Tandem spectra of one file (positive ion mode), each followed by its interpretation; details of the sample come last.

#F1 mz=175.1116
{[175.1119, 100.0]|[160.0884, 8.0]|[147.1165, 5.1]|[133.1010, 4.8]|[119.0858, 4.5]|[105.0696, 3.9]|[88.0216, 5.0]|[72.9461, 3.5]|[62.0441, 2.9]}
Composition C12H15O+; not identified further. Retention 368 s.
Peaks:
175.1119 = C12H15O+ precursor
160.0884 = C11H12O+•
147.1165 = C11H15+ (CO lost)
133.1010 = C10H13+ (C2H2O lost)
119.0858 = C9H11+ (C3H4O lost)
105.0696 = C8H9+ (C4H6O lost)

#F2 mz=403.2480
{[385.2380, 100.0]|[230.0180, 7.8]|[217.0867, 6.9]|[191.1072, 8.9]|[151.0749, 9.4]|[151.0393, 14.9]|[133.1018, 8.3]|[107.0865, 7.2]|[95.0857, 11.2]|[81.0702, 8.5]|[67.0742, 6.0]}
Composition C24H35O5+; not identified further. Retention 368 s.
Peaks:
385.2380 = C24H33O4+ (H2O lost)
217.0867 = C13H13O3+ (C11H22O2 lost)
191.1072 = C12H15O2+
151.0749 = C9H11O2+
151.0393 = C8H7O3+
133.1018 = C10H13+
107.0865 = C8H11+
95.0857 = C7H11+
81.0702 = C6H9+

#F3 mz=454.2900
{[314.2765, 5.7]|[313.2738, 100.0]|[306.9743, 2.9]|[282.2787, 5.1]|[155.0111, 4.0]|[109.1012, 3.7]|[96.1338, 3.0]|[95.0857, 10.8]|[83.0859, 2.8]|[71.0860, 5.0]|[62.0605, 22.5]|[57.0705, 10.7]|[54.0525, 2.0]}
Lipid: LPE 16:0 (C21H44NO7P, [M+H]+). Branching and the place of the chain on the backbone are not determined. Retention 369 s.
Peaks:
313.2738 = C19H37O3+ (C2H8NO4P lost)
282.2787 = C18H36NO+ (C3H9O6P lost)
155.0111 = C3H8O5P+
95.0857 = C7H11+
71.0860 = C5H11+
62.0605 = C2H8NO+
57.0705 = C4H9+

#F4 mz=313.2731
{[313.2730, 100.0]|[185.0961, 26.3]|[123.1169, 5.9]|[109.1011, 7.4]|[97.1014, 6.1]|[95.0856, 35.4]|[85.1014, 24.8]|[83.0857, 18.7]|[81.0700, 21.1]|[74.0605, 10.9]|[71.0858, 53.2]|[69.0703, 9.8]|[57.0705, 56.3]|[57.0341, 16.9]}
Composition C19H37O3+; not identified further. Class: Glycerolipids. Possibly formed in the source. Retention 371 s.
Peaks:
313.2730 = C19H37O3+ precursor
123.1169 = C9H15+ (C10H22O3 lost)
109.1011 = C8H13+
97.1014 = C7H13+
95.0856 = C7H11+
85.1014 = C6H13+
83.0857 = C6H11+
81.0700 = C6H9+
71.0858 = C5H11+
69.0703 = C5H9+
57.0705 = C4H9+
57.0341 = C3H5O+

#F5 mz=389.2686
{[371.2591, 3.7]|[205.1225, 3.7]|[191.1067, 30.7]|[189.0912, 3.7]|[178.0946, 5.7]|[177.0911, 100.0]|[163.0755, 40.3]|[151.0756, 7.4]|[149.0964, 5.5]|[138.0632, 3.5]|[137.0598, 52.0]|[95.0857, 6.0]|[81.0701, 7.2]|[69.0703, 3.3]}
Composition C24H37O4+; not identified further. Retention 372 s.
Peaks:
191.1067 = C12H15O2+ (C12H22O2 lost)
177.0911 = C11H13O2+
163.0755 = C10H11O2+
151.0756 = C9H11O2+
149.0964 = C10H13O+
137.0598 = C8H9O2+
95.0857 = C7H11+
81.0701 = C6H9+

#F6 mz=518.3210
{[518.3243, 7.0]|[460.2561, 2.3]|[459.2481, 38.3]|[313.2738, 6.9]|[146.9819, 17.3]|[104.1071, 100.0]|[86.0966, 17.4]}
Lipid LPC 16:0 (C24H50NO7P, [M+Na]+), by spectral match. Class: lysophosphatidylcholine. Retention 373 s.
Peaks:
518.3243 = C24H50NNaO7P+ precursor
459.2481 = C21H41NaO7P+ (C3H9N lost)
313.2738 = C19H37O3+
146.9819 = C2H5NaO4P+
104.1071 = C5H14NO+
86.0966 = C5H12N+

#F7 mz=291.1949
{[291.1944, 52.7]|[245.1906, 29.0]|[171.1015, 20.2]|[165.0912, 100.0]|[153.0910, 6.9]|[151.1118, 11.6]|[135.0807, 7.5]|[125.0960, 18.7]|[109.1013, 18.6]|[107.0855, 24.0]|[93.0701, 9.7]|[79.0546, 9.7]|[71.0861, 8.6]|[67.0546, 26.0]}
Composition C18H27O3+; not identified further. Retention 374 s.
Peaks:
291.1944 = C18H27O3+ precursor
245.1906 = C17H25O+ (CH2O2 lost)
171.1015 = C9H15O3+ (C9H12 lost)
165.0912 = C10H13O2+ (C8H14O lost)
153.0910 = C9H13O2+ (C9H14O lost)
151.1118 = C10H15O+ (C8H12O2 lost)
135.0807 = C9H11O+ (C9H16O2 lost)
125.0960 = C8H13O+ (C10H14O2 lost)
109.1013 = C8H13+ (C10H14O3 lost)
107.0855 = C8H11+ (C10H16O3 lost)
93.0701 = C7H9+ (C11H18O3 lost)
79.0546 = C6H7+
71.0861 = C5H11+
67.0546 = C5H7+

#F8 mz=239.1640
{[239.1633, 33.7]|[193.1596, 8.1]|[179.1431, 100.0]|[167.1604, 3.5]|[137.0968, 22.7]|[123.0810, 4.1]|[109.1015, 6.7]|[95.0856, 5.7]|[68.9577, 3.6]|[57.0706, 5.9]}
Composition C14H23O3+; not identified further. Retention 376 s.
Peaks:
239.1633 = C14H23O3+ precursor
193.1596 = C13H21O+ (CH2O2 lost)
179.1431 = C12H19O+ (C2H4O2 lost)
137.0968 = C9H13O+ (C5H10O2 lost)
123.0810 = C8H11O+ (C6H12O2 lost)
109.1015 = C8H13+ (C6H10O3 lost)
95.0856 = C7H11+ (C7H12O3 lost)
57.0706 = C4H9+ (C10H14O3 lost)

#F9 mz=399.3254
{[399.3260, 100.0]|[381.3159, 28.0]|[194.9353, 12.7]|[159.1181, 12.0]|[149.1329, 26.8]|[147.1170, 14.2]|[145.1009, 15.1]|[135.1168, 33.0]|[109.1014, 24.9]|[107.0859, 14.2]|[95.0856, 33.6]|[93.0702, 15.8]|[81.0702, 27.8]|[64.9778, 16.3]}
Precursor ion composition C27H43O2+; no structure assigned. Retention 378 s.
Peaks:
399.3260 = C27H43O2+ precursor
381.3159 = C27H41O+ (H2O lost)
149.1329 = C11H17+
147.1170 = C11H15+
145.1009 = C11H13+
135.1168 = C10H15+
109.1014 = C8H13+
107.0859 = C8H11+
95.0856 = C7H11+
93.0702 = C7H9+
81.0702 = C6H9+

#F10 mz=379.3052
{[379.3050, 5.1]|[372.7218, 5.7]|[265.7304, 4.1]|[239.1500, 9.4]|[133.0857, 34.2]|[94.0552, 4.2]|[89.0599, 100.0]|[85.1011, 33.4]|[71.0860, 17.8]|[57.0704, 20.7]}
Composition C20H43O6+; not identified further. Class: Organooxygen compounds. Retention 379 s.
Peaks:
379.3050 = C20H43O6+ precursor
239.1500 = C10H23O6+ (C10H20 lost)
133.0857 = C6H13O3+
89.0599 = C4H9O2+
85.1011 = C6H13+
71.0860 = C5H11+
57.0704 = C4H9+

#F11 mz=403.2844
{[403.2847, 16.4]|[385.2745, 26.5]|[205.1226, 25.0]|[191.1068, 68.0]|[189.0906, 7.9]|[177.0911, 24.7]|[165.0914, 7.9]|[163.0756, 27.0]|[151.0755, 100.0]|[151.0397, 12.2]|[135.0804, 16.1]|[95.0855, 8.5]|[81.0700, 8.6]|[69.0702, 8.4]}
Composition C25H39O4+; not identified further. Retention 381 s.
Peaks:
403.2847 = C25H39O4+ precursor
385.2745 = C25H37O3+ (H2O lost)
205.1226 = C13H17O2+ (C12H22O2 lost)
191.1068 = C12H15O2+
189.0906 = C12H13O2+
177.0911 = C11H13O2+
165.0914 = C10H13O2+
163.0756 = C10H11O2+
151.0755 = C9H11O2+
151.0397 = C8H7O3+
135.0804 = C9H11O+
95.0855 = C7H11+
81.0700 = C6H9+
69.0702 = C5H9+

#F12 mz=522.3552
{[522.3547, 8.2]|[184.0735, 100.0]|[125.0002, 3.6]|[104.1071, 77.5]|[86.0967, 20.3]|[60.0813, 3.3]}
LPC 18:1, C26H52NO7P, [M+H]+; lysophosphatidylcholine by its class-specific fragments. Retention 382 s.
Peaks:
522.3547 = C26H53NO7P+ precursor
184.0735 = C5H15NO4P+
104.1071 = C5H14NO+
86.0967 = C5H12N+

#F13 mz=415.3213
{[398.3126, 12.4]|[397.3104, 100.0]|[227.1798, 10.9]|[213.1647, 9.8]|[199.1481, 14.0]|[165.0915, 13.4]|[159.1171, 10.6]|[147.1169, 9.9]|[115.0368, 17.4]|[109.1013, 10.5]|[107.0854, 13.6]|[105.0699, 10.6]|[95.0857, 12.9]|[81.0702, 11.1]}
Composition C27H43O3+; not identified further. Class: Steroids and steroid derivatives. Retention 386 s.
Peaks:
397.3104 = C27H41O2+ (H2O lost)
227.1798 = C17H23+ (C10H20O3 lost)
213.1647 = C16H21+
199.1481 = C15H19+
165.0915 = C10H13O2+
159.1171 = C12H15+
147.1169 = C11H15+
109.1013 = C8H13+
107.0854 = C8H11+
105.0699 = C8H9+
95.0857 = C7H11+
81.0702 = C6H9+

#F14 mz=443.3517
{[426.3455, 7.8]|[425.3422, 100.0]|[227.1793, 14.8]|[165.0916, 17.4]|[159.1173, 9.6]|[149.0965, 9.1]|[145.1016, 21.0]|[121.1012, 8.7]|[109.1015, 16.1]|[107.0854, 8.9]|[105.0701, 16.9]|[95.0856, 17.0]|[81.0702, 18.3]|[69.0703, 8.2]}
Composition C29H47O3+; not identified further. Class: Steroids and steroid derivatives. Retention 387 s.
Peaks:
425.3422 = C29H45O2+ (H2O lost)
227.1793 = C17H23+
165.0916 = C10H13O2+
159.1173 = C12H15+
149.0965 = C10H13O+
145.1016 = C11H13+
121.1012 = C9H13+
109.1015 = C8H13+
107.0854 = C8H11+
105.0701 = C8H9+
95.0856 = C7H11+
81.0702 = C6H9+
69.0703 = C5H9+

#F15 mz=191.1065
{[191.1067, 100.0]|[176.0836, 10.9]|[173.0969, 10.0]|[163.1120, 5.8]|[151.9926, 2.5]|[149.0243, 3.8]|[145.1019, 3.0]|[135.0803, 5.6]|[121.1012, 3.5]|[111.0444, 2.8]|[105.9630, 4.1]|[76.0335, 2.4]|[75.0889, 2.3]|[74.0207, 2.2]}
Composition C12H15O2+; not identified further. Retention 391 s.
Peaks:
191.1067 = C12H15O2+ precursor
176.0836 = C11H12O2+•
173.0969 = C12H13O+ (H2O lost)
163.1120 = C11H15O+ (CO lost)
145.1019 = C11H13+ (CH2O2 lost)
135.0803 = C9H11O+ (C3H4O lost)
121.1012 = C9H13+ (C3H2O2 lost)
111.0444 = C6H7O2+ (C6H8 lost)

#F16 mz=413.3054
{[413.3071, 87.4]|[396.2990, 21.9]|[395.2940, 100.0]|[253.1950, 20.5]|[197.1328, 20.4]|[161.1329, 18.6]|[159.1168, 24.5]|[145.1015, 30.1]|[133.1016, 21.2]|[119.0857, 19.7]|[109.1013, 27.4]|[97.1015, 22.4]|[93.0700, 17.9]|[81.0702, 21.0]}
Composition C27H41O3+; not identified further. Class: Steroids and steroid derivatives. Retention 392 s.
Peaks:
413.3071 = C27H41O3+ precursor
395.2940 = C27H39O2+ (H2O lost)
253.1950 = C19H25+ (C8H16O3 lost)
197.1328 = C15H17+
161.1329 = C12H17+
159.1168 = C12H15+
145.1015 = C11H13+
133.1016 = C10H13+
119.0857 = C9H11+
109.1013 = C8H13+
97.1015 = C7H13+
93.0700 = C7H9+
81.0702 = C6H9+

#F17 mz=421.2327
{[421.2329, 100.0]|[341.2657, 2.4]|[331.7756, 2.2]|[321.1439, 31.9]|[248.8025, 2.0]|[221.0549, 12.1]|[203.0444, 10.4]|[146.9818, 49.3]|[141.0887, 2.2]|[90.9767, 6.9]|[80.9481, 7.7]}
C18H39NaO7P+; most likely C18H39O7P as [M+Na]+. No structure assigned. Class: Organic phosphoric acids and derivatives. Retention 392 s.
Peaks:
421.2329 = C18H39NaO7P+ precursor
341.2657 = C18H38NaO4+ (HPO3 lost)
321.1439 = C12H27NaO6P+ (C6H12O lost)
221.0549 = C6H15NaO5P+
203.0444 = C6H13NaO4P+
146.9818 = C2H5NaO4P+
141.0887 = C6H14NaO2+
Candidates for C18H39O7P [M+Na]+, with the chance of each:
Tri(butoxyethyl)phosphate, CCCCOCCOP(=O)(OCCOCCCC)OCCOCCCC, p=0.17
something else, p=0.83

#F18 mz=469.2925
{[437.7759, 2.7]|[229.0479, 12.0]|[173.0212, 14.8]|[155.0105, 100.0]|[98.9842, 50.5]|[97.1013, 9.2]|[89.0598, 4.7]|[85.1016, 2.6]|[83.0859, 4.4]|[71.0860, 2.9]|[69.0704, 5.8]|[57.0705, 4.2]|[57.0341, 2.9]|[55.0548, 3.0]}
[M+H]+ of LPG O-16:1, C22H45O8P. Retention 402 s.
Peaks:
229.0479 = C6H14O7P+
173.0212 = C3H10O6P+
155.0105 = C3H8O5P+
98.9842 = H4O4P+
97.1013 = C7H13+
89.0598 = C4H9O2+
83.0859 = C6H11+
69.0704 = C5H9+
57.0705 = C4H9+

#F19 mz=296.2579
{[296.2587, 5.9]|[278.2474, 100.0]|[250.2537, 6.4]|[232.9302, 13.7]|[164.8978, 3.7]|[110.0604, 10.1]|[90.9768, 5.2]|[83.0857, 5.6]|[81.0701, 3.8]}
C18H34NO2+; most likely C18H33NO2 as [M+H]+. No structure assigned. Retention 403 s.
Peaks:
296.2587 = C18H34NO2+ precursor
278.2474 = C18H32NO+ (H2O lost)
250.2537 = C17H32N+ (CH2O2 lost)
110.0604 = C6H8NO+ (C12H26O lost)
83.0857 = C6H11+

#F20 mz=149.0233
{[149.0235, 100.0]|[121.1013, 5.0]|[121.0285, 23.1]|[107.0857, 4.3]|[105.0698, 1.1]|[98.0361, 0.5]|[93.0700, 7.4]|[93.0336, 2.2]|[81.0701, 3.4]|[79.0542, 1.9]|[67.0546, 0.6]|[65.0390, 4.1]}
Composition C8H5O3+; not identified further. Retention 404 s.
Peaks:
149.0235 = C8H5O3+ precursor
121.0285 = C7H5O2+ (CO lost)
93.0336 = C6H5O+ (C2O2 lost)
65.0390 = C5H5+ (C3O3 lost)

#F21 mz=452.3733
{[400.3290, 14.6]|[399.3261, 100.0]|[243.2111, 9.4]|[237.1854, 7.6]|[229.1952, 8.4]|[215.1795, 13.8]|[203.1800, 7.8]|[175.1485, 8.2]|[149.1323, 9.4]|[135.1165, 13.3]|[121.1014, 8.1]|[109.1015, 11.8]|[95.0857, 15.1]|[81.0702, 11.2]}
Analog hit: ChenoDeoxyCholic acid | CC(CCC(=O)O)C1CCC2C3C(O)CC4CC(O)CCC4(C)C3CCC12C | [M+NH4]+ | delta +42.0470 | +C3H6. Formula C27H46O4, [M+NH4]+. The formula is firmer than the structure. Retention 405 s.
Peaks:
399.3261 = C27H43O2+ (2 H2O + NH3 lost)
243.2111 = C18H27+
237.1854 = C15H25O2+
229.1952 = C17H25+
215.1795 = C16H23+
203.1800 = C15H23+
175.1485 = C13H19+
149.1323 = C11H17+
135.1165 = C10H15+
121.1014 = C9H13+
109.1015 = C8H13+
95.0857 = C7H11+
81.0702 = C6H9+

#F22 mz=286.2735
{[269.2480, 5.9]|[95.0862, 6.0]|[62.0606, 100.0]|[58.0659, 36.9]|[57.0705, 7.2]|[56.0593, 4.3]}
Level 3: NAE 15:0 | C17H35NO2 | [M+H]+. Retention 406 s.
Peaks:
269.2480 = C17H33O2+ (NH3 lost)
95.0862 = C7H11+ (C10H25NO2 lost)
62.0606 = C2H8NO+
58.0659 = C3H8N+
57.0705 = C4H9+

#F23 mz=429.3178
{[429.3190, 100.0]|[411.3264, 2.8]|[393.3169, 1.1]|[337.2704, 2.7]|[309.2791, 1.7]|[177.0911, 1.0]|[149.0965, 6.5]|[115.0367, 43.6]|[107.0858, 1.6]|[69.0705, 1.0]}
C22H46NaO6+; most likely C22H46O6 as [M+Na]+. No structure assigned. Retention 409 s.
Peaks:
429.3190 = C22H46NaO6+ precursor
337.2704 = C19H38NaO3+ (C3H8O3 lost)
149.0965 = C10H13O+
115.0367 = C3H8NaO3+

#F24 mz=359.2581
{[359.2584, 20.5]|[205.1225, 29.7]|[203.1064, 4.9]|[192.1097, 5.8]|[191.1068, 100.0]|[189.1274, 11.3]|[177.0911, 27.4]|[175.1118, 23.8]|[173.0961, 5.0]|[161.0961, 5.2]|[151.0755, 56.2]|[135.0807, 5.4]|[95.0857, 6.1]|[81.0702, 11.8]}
Composition C23H35O3+; not identified further. Retention 409 s.
Peaks:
359.2584 = C23H35O3+ precursor
205.1225 = C13H17O2+ (C10H18O lost)
203.1064 = C13H15O2+ (C10H20O lost)
191.1068 = C12H15O2+ (C11H20O lost)
189.1274 = C13H17O+ (C10H18O2 lost)
177.0911 = C11H13O2+ (C12H22O lost)
175.1118 = C12H15O+ (C11H20O2 lost)
173.0961 = C12H13O+ (C11H22O2 lost)
161.0961 = C11H13O+ (C12H22O2 lost)
151.0755 = C9H11O2+
135.0807 = C9H11O+
95.0857 = C7H11+
81.0702 = C6H9+

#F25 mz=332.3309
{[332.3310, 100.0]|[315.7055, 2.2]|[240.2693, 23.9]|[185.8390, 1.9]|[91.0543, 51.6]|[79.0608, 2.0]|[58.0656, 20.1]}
Composition C23H42N+; not identified further. Retention 412 s.
Peaks:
332.3310 = C23H42N+ precursor
240.2693 = C16H34N+ (C7H8 lost)
91.0543 = C7H7+
58.0656 = C3H8N+

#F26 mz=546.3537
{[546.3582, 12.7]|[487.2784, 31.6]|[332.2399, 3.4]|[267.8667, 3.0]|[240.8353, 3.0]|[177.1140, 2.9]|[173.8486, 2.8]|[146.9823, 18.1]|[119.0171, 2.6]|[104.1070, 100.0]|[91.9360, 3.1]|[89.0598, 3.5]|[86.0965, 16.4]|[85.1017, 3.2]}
C26H54NO7P, seen as [M+Na]+: LPC 18:0. Belongs to lysophosphatidylcholine. Retention 412 s.
Peaks:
546.3582 = C26H54NNaO7P+ precursor
487.2784 = C23H45NaO7P+ (C3H9N lost)
146.9823 = C2H5NaO4P+
104.1070 = C5H14NO+
86.0965 = C5H12N+
85.1017 = C6H13+

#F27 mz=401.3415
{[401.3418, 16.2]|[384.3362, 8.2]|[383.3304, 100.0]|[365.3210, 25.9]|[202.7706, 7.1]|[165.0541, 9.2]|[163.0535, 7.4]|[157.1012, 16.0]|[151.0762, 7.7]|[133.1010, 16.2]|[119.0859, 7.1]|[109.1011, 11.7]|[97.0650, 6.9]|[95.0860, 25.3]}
Composition C27H45O2+; not identified further. Retention 413 s.
Peaks:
401.3418 = C27H45O2+ precursor
383.3304 = C27H43O+ (H2O lost)
365.3210 = C27H41+ (2 H2O lost)
157.1012 = C12H13+
151.0762 = C9H11O2+
133.1010 = C10H13+
119.0859 = C9H11+
109.1011 = C8H13+
97.0650 = C6H9O+
95.0860 = C7H11+

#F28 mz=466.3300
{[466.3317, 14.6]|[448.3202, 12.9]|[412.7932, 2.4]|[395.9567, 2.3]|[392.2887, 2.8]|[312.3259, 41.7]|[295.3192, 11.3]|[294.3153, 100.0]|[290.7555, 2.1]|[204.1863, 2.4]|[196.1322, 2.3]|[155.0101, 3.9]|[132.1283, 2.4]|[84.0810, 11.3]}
C23H49NO6P+; most likely C23H48NO6P as [M+H]+. No structure assigned. Class: Glycerophospholipids. Retention 418 s.
Peaks:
466.3317 = C23H49NO6P+ precursor
448.3202 = C23H47NO5P+ (H2O lost)
312.3259 = C20H42NO+ (C3H7O5P lost)
294.3153 = C20H40N+ (C3H9O6P lost)
84.0810 = C5H10N+
Candidates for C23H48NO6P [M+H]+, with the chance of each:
CCCCCCCCC=CCCCCCCCCNCCOP(=O)(O)OCC(O)CO (in silico), p=0.09
something else, p=0.91

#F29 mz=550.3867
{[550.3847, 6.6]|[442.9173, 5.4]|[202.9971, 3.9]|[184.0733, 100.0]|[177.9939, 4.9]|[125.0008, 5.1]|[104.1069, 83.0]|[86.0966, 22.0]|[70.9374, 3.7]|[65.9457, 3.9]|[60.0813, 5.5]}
Lipid: LPC 20:1 (C28H56NO7P, [M+H]+). Retention 419 s.
Peaks:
550.3847 = C28H57NO7P+ precursor
184.0733 = C5H15NO4P+
125.0008 = C2H6O4P+
104.1069 = C5H14NO+
86.0966 = C5H12N+
60.0813 = C3H10N+

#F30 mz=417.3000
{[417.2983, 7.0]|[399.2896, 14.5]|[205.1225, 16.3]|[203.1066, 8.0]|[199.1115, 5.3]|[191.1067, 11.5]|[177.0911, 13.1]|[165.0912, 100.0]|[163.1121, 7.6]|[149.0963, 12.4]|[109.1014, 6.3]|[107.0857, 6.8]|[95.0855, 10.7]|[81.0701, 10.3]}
Composition C26H41O4+; not identified further. Class: Prenol lipids. Retention 420 s.
Peaks:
417.2983 = C26H41O4+ precursor
399.2896 = C26H39O3+ (H2O lost)
205.1225 = C13H17O2+
203.1066 = C13H15O2+
199.1115 = C14H15O+
191.1067 = C12H15O2+
177.0911 = C11H13O2+
165.0912 = C10H13O2+
163.1121 = C11H15O+
149.0963 = C10H13O+
109.1014 = C8H13+
107.0857 = C8H11+
95.0855 = C7H11+
81.0701 = C6H9+

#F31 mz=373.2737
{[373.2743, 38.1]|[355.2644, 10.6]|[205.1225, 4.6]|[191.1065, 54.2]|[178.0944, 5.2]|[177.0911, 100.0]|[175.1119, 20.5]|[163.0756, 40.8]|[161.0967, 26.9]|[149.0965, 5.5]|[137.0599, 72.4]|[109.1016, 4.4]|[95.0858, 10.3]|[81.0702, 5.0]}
Composition C24H37O3+; not identified further. Retention 425 s.
Peaks:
373.2743 = C24H37O3+ precursor
355.2644 = C24H35O2+ (H2O lost)
205.1225 = C13H17O2+ (C11H20O lost)
191.1065 = C12H15O2+ (C12H22O lost)
177.0911 = C11H13O2+ (C13H24O lost)
175.1119 = C12H15O+ (C12H22O2 lost)
163.0756 = C10H11O2+
161.0967 = C11H13O+
149.0965 = C10H13O+
137.0599 = C8H9O2+
109.1016 = C8H13+
95.0858 = C7H11+
81.0702 = C6H9+

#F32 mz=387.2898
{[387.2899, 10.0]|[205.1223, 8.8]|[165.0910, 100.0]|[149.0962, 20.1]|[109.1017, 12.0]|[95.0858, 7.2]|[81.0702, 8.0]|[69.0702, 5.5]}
Composition C25H39O3+; not identified further. Class: Benzopyrans. Retention 428 s.
Peaks:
387.2899 = C25H39O3+ precursor
205.1223 = C13H17O2+ (C12H22O lost)
165.0910 = C10H13O2+
149.0962 = C10H13O+
109.1017 = C8H13+
95.0858 = C7H11+
81.0702 = C6H9+
69.0702 = C5H9+

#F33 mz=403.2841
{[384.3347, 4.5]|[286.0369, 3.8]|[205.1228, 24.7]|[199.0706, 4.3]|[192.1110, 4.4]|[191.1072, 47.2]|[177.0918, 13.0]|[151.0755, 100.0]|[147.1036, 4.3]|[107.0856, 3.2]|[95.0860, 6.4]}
Composition C25H39O4+; not identified further. Retention 428 s.
Peaks:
205.1228 = C13H17O2+ (C12H22O2 lost)
191.1072 = C12H15O2+
177.0918 = C11H13O2+
151.0755 = C9H11O2+
95.0860 = C7H11+

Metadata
Organism or sample type: Rattus norvegicus
Acquired on: Q Exactive
Preparation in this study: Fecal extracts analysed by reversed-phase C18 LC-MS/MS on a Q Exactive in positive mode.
This injection: treatment: control diet; setting: normal light-dark cycle; material: feces
Project: ONR Primary - Rat - fecal
